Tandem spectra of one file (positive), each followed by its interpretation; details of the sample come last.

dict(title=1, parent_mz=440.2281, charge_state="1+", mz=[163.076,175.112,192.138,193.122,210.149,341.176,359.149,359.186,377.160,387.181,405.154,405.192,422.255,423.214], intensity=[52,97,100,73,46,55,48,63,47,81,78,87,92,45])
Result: Composition C22H34NO8+; not identified further. RT = 380 s.
Peak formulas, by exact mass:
- 405.192 = C22H29O7+
- 387.181 = C22H27O6+
- 377.160 = C20H25O7+
- 359.186 = C21H27O5+
- 359.149 = C20H23O6+
- 341.176 = C21H25O4+
- 210.149 = C12H20NO2+
- 193.122 = C12H17O2+
- 192.138 = C12H18NO+
- 175.112 = C12H15O+
- 163.076 = C10H11O2+

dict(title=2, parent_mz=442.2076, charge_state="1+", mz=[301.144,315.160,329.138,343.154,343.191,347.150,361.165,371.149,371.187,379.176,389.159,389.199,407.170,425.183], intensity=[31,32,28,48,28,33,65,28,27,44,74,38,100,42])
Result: Likely formula C21H28O9 ([M+NH4]+, ion C21H32NO9+). RT = 366 s.
Peak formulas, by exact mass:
- 407.170 = C21H27O8+
- 389.159 = C21H25O7+
- 379.176 = C20H27O7+
- 371.149 = C21H23O6+
- 361.165 = C20H25O6+
- 347.150 = C19H23O6+
- 343.154 = C20H23O5+
- 329.138 = C19H21O5+
- 315.160 = C19H23O4+
- 301.144 = C18H21O4+

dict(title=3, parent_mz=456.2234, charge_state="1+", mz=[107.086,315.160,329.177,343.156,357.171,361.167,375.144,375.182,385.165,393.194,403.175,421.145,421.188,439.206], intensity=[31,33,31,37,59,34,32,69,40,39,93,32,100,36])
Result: Likely formula C22H30O9 ([M+NH4]+, ion C22H34NO9+). RT = 377 s.
Peak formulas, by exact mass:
- 421.188 = C22H29O8+
- 403.175 = C22H27O7+
- 385.165 = C22H25O6+
- 375.182 = C21H27O6+
- 375.144 = C20H23O7+
- 357.171 = C21H25O5+
- 343.156 = C20H23O5+
- 315.160 = C19H23O4+
- 107.086 = C8H11+

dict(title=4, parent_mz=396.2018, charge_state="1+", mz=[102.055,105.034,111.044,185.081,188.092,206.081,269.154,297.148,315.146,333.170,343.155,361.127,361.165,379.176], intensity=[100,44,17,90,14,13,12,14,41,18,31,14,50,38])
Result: Composition C20H30NO7+; not identified further. RT = 369 s.
Peak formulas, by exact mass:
- 379.176 = C20H27O7+
- 361.165 = C20H25O6+
- 343.155 = C20H23O5+
- 333.170 = C19H25O5+
- 297.148 = C19H21O3+
- 269.154 = C18H21O2+
- 206.081 = C11H12NO3+
- 188.092 = C8H14NO4+
- 185.081 = C9H13O4+
- 111.044 = C6H7O2+
- 105.034 = C7H5O+

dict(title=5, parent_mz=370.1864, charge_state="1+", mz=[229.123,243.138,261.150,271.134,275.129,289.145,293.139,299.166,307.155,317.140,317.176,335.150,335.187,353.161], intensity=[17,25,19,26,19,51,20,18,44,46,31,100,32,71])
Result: Likely formula C18H24O7 ([M+NH4]+, ion C18H28NO7+). RT = 365 s.
Peak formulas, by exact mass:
- 353.161 = C18H25O7+
- 335.150 = C18H23O6+
- 317.140 = C18H21O5+
- 307.155 = C17H23O5+
- 293.139 = C16H21O5+
- 289.145 = C17H21O4+
- 275.129 = C16H19O4+
- 271.134 = C17H19O3+
- 261.150 = C16H21O3+
- 243.138 = C16H19O2+
- 229.123 = C15H17O2+

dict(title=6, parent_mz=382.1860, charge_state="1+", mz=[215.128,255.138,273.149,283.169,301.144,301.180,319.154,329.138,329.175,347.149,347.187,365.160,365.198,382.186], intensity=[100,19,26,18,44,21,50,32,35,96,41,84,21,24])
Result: Composition C19H28NO7+; not identified further. RT = 375 s.
Peak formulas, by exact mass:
- 382.186 = C19H28NO7+ precursor
- 365.160 = C19H25O7+
- 347.149 = C19H23O6+
- 329.138 = C19H21O5+
- 319.154 = C18H23O5+
- 301.144 = C18H21O4+
- 273.149 = C17H21O3+
- 255.138 = C17H19O2+
- 215.128 = C11H19O4+

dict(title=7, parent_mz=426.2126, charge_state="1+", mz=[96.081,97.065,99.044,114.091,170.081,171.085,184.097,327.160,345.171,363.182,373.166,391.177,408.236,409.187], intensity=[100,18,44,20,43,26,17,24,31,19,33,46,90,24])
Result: Composition C21H32NO8+; not identified further. RT = 370 s.
Peak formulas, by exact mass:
- 409.187 = C21H29O8+
- 391.177 = C21H27O7+
- 373.166 = C21H25O6+
- 363.182 = C20H27O6+
- 345.171 = C20H25O5+
- 327.160 = C20H23O4+
- 184.097 = C9H14NO3+
- 170.081 = C8H12NO3+
- 99.044 = C5H7O2+
- 97.065 = C6H9O+

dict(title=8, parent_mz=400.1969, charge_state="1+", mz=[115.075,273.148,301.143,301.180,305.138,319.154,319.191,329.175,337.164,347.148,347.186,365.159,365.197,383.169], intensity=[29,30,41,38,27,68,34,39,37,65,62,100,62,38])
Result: Likely formula C19H26O8 ([M+NH4]+, ion C19H30NO8+). RT = 375 s.
Peak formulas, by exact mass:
- 383.169 = C19H27O8+
- 365.159 = C19H25O7+
- 337.164 = C18H25O6+
- 319.154 = C18H23O5+
- 305.138 = C17H21O5+
- 301.143 = C18H21O4+
- 273.148 = C17H21O3+
- 115.075 = C6H11O2+

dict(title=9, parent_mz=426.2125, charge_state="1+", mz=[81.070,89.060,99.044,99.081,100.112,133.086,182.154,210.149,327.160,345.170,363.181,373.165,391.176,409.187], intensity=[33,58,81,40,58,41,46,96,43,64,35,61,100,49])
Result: Composition C21H32NO8+; not identified further. RT = 377 s.
Peak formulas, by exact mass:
- 409.187 = C21H29O8+
- 391.176 = C21H27O7+
- 373.165 = C21H25O6+
- 363.181 = C20H27O6+
- 345.170 = C20H25O5+
- 327.160 = C20H23O4+
- 210.149 = C12H20NO2+
- 182.154 = C11H20NO+
- 133.086 = C6H13O3+
- 99.081 = C6H11O+
- 99.044 = C5H7O2+
- 89.060 = C4H9O2+
- 81.070 = C6H9+

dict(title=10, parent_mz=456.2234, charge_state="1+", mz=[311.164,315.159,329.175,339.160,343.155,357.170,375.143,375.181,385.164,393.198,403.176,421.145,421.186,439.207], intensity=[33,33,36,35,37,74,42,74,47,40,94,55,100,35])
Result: Likely formula C22H30O9 ([M+NH4]+, ion C22H34NO9+). RT = 370 s.
Peak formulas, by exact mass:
- 421.186 = C22H29O8+
- 403.176 = C22H27O7+
- 385.164 = C22H25O6+
- 375.181 = C21H27O6+
- 357.170 = C21H25O5+
- 343.155 = C20H23O5+
- 339.160 = C21H23O4+
- 329.175 = C20H25O4+
- 315.159 = C19H23O4+
- 311.164 = C20H23O3+

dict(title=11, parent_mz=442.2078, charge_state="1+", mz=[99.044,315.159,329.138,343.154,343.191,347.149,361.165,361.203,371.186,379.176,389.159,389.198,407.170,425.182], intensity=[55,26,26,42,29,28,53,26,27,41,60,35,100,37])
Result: Likely formula C21H28O9 ([M+NH4]+, ion C21H32NO9+). RT = 374 s.
Peak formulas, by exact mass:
- 425.182 = C21H29O9+
- 407.170 = C21H27O8+
- 389.159 = C21H25O7+
- 379.176 = C20H27O7+
- 361.165 = C20H25O6+
- 347.149 = C19H23O6+
- 343.154 = C20H23O5+
- 329.138 = C19H21O5+
- 315.159 = C19H23O4+
- 99.044 = C5H7O2+

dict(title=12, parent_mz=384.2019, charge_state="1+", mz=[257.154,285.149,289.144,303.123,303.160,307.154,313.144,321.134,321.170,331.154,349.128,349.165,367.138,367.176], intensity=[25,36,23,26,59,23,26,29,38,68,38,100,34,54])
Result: Likely formula C19H26O7 ([M+NH4]+, ion C19H30NO7+). RT = 363 s.
Peak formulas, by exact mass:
- 367.176 = C19H27O7+
- 349.165 = C19H25O6+
- 331.154 = C19H23O5+
- 321.170 = C18H25O5+
- 321.134 = C17H21O6+
- 313.144 = C19H21O4+
- 307.154 = C17H23O5+
- 303.160 = C18H23O4+
- 303.123 = C17H19O5+
- 289.144 = C17H21O4+
- 285.149 = C18H21O3+
- 257.154 = C17H21O2+

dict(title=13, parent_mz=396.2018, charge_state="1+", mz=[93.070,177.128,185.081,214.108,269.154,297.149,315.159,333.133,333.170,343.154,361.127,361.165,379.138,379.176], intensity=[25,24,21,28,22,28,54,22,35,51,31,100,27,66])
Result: Composition C20H30NO7+; not identified further. RT = 363 s.
Peak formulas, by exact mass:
- 379.176 = C20H27O7+
- 361.165 = C20H25O6+
- 343.154 = C20H23O5+
- 333.170 = C19H25O5+
- 333.133 = C18H21O6+
- 315.159 = C19H23O4+
- 297.149 = C19H21O3+
- 269.154 = C18H21O2+
- 214.108 = C10H16NO4+
- 185.081 = C9H13O4+
- 177.128 = C12H17O+
- 93.070 = C7H9+

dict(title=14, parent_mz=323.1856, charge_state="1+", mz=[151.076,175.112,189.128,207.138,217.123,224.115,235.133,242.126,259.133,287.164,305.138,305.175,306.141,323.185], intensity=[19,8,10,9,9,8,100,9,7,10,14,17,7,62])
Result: Composition C18H27O5+; not identified further. RT = 379 s.
Peak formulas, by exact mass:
- 323.185 = C18H27O5+ precursor
- 305.175 = C18H25O4+
- 287.164 = C18H23O3+
- 259.133 = C16H19O3+
- 235.133 = C14H19O3+
- 217.123 = C14H17O2+
- 207.138 = C13H19O2+
- 189.128 = C13H17O+
- 175.112 = C12H15O+
- 151.076 = C9H11O2+

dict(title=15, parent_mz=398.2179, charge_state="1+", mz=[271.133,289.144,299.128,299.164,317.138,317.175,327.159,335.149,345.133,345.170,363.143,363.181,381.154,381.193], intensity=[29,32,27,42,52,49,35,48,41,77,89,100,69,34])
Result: Likely formula C20H28O7 ([M+NH4]+, ion C20H32NO7+). RT = 369 s.
Peak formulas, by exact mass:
- 381.193 = C20H29O7+
- 363.181 = C20H27O6+
- 345.170 = C20H25O5+
- 335.149 = C18H23O6+
- 327.159 = C20H23O4+
- 317.175 = C19H25O4+
- 317.138 = C18H21O5+
- 299.164 = C19H23O3+
- 299.128 = C18H19O4+
- 289.144 = C17H21O4+
- 271.133 = C17H19O3+

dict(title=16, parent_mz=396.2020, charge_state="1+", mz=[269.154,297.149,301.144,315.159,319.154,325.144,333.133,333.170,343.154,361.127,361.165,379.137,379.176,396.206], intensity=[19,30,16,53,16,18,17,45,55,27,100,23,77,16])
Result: Composition C20H30NO7+; not identified further. RT = 375 s.
Peak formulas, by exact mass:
- 396.206 = C20H30NO7+ precursor
- 379.176 = C20H27O7+
- 361.165 = C20H25O6+
- 343.154 = C20H23O5+
- 333.170 = C19H25O5+
- 333.133 = C18H21O6+
- 325.144 = C20H21O4+
- 319.154 = C18H23O5+
- 315.159 = C19H23O4+
- 301.144 = C18H21O4+
- 297.149 = C19H21O3+
- 269.154 = C18H21O2+

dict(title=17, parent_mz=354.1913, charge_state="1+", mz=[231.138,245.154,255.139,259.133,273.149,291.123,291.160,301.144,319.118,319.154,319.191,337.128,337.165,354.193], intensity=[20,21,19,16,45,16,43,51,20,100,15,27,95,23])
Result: Composition C18H28NO6+; not identified further. RT = 364 s.
Peak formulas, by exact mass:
- 354.193 = C18H28NO6+ precursor
- 337.165 = C18H25O6+
- 319.154 = C18H23O5+
- 301.144 = C18H21O4+
- 291.160 = C17H23O4+
- 291.123 = C16H19O5+
- 273.149 = C17H21O3+
- 259.133 = C16H19O3+
- 255.139 = C17H19O2+
- 245.154 = C16H21O2+
- 231.138 = C15H19O2+

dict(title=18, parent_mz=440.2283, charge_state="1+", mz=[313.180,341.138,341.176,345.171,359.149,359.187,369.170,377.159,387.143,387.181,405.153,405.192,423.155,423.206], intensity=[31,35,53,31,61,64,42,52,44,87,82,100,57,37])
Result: Composition C22H34NO8+; not identified further. RT = 374 s.
Peak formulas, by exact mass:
- 405.192 = C22H29O7+
- 387.181 = C22H27O6+
- 377.159 = C20H25O7+
- 369.170 = C22H25O5+
- 359.187 = C21H27O5+
- 359.149 = C20H23O6+
- 345.171 = C20H25O5+
- 341.176 = C21H25O4+
- 341.138 = C20H21O5+
- 313.180 = C20H25O3+

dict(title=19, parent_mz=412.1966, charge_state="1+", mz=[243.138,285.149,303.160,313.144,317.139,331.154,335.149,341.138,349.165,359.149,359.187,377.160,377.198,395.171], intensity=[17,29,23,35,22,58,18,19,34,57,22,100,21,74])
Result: Likely formula C20H26O8 ([M+NH4]+, ion C20H30NO8+). RT = 367 s.
Peak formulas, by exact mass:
- 395.171 = C20H27O8+
- 377.160 = C20H25O7+
- 359.149 = C20H23O6+
- 349.165 = C19H25O6+
- 341.138 = C20H21O5+
- 335.149 = C18H23O6+
- 331.154 = C19H23O5+
- 317.139 = C18H21O5+
- 313.144 = C19H21O4+
- 303.160 = C18H23O4+
- 285.149 = C18H21O3+
- 243.138 = C16H19O2+

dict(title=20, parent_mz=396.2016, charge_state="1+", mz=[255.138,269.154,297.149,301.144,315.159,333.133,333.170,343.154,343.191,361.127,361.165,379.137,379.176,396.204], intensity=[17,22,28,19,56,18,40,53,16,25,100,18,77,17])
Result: Likely formula C20H26O7 ([M+NH4]+, ion C20H30NO7+). RT = 383 s.
Peak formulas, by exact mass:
- 396.204 = C20H30NO7+ precursor
- 379.176 = C20H27O7+
- 361.165 = C20H25O6+
- 343.154 = C20H23O5+
- 333.170 = C19H25O5+
- 333.133 = C18H21O6+
- 315.159 = C19H23O4+
- 301.144 = C18H21O4+
- 297.149 = C19H21O3+
- 269.154 = C18H21O2+
- 255.138 = C17H19O2+

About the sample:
Source given for the study: environmental samples
Mass spectrometer: Q Exactive
Study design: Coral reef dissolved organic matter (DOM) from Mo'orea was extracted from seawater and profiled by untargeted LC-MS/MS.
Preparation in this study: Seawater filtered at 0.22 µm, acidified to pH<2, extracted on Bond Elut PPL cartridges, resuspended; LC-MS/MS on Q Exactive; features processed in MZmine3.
Method: Q Exactive LC-MS/MS, PPL extract
Setting: coral reef, Mo'orea
Material: seawater DOM (PPL extract)
Title: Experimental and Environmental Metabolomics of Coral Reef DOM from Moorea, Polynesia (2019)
